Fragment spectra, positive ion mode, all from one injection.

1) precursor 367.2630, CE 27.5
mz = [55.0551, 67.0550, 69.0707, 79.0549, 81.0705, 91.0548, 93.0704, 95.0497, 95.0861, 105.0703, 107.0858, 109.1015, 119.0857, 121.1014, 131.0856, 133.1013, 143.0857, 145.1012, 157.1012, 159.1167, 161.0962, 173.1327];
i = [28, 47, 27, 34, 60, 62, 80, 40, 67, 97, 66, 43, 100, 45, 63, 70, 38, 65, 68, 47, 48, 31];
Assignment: The ion is C25H35O2+.
Peak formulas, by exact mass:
173.1327 C13H17+
161.0962 C11H13O+
159.1167 C12H15+
157.1012 C12H13+
145.1012 C11H13+
143.0857 C11H11+
133.1013 C10H13+
131.0856 C10H11+
121.1014 C9H13+
119.0857 C9H11+
109.1015 C8H13+
107.0858 C8H11+
105.0703 C8H9+
95.0861 C7H11+
95.0497 C6H7O+
93.0704 C7H9+
91.0548 C7H7+
81.0705 C6H9+
79.0549 C6H7+
69.0707 C5H9+
67.0550 C5H7+
55.0551 C4H7+

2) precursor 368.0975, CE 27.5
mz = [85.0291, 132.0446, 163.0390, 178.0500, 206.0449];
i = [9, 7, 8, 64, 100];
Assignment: The ion is C16H18NO9+.
Peak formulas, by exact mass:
206.0449 C10H8NO4+
178.0500 C9H8NO3+
163.0390 C9H7O3+
132.0446 C8H6NO+
85.0291 C4H5O2+

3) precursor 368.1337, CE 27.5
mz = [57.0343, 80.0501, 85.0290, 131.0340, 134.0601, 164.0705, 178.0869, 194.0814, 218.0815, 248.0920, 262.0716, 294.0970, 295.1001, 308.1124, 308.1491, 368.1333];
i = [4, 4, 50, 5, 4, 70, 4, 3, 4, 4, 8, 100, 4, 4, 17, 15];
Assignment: C17H22NO8+; most likely C17H21NO8 as [M+H]+. No structure assigned.
Peak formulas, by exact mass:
368.1333 C17H22NO8+ (precursor)
294.0970 C14H16NO6+ (C3H6O2 lost)
262.0716 C13H12NO5+
164.0705 C9H10NO2+
131.0340 C5H7O4+
85.0290 C4H5O2+
80.0501 C5H6N+

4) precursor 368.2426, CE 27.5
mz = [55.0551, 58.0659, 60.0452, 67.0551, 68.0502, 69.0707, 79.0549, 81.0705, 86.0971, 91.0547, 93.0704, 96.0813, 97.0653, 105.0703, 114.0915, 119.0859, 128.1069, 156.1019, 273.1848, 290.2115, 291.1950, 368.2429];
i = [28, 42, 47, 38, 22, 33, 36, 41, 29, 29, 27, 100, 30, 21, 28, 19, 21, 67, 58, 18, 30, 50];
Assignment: The ion is C20H34NO5+.
Peak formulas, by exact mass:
368.2429 C20H34NO5+ (precursor)
290.2115 C18H28NO2+ (C2H6O3 lost)
273.1848 C18H25O2+ (C2H9NO3 lost)
156.1019 C8H14NO2+
128.1069 C7H14NO+
119.0859 C9H11+
114.0915 C6H12NO+
105.0703 C8H9+
97.0653 C6H9O+
96.0813 C6H10N+
93.0704 C7H9+
91.0547 C7H7+
86.0971 C5H12N+
81.0705 C6H9+
79.0549 C6H7+
69.0707 C5H9+
68.0502 C4H6N+
67.0551 C5H7+
60.0452 C2H6NO+
58.0659 C3H8N+
55.0551 C4H7+

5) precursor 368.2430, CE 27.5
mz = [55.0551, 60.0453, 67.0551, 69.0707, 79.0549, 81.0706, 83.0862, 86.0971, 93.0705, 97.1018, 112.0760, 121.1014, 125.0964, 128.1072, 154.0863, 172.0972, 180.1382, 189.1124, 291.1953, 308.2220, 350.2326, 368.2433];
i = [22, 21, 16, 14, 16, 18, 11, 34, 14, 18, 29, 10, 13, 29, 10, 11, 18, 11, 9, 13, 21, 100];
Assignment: The ion is C20H34NO5+.
Peak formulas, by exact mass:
368.2433 C20H34NO5+ (precursor)
350.2326 C20H32NO4+ (H2O lost)
308.2220 C18H30NO3+ (C2H4O2 lost)
291.1953 C18H27O3+ (C2H7NO2 lost)
189.1124 C9H17O4+
180.1382 C11H18NO+
172.0972 C8H14NO3+
154.0863 C8H12NO2+
128.1072 C7H14NO+
125.0964 C8H13O+
121.1014 C9H13+
112.0760 C6H10NO+
97.1018 C7H13+
93.0705 C7H9+
86.0971 C5H12N+
83.0862 C6H11+
81.0706 C6H9+
79.0549 C6H7+
69.0707 C5H9+
67.0551 C5H7+
60.0453 C2H6NO+
55.0551 C4H7+

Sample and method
Study organism: Lonicera japonica
Mass spectrometer: Q Exactive
Study: Reference metabolome of Lonicera japonica, several tissues, redundant spectra removed
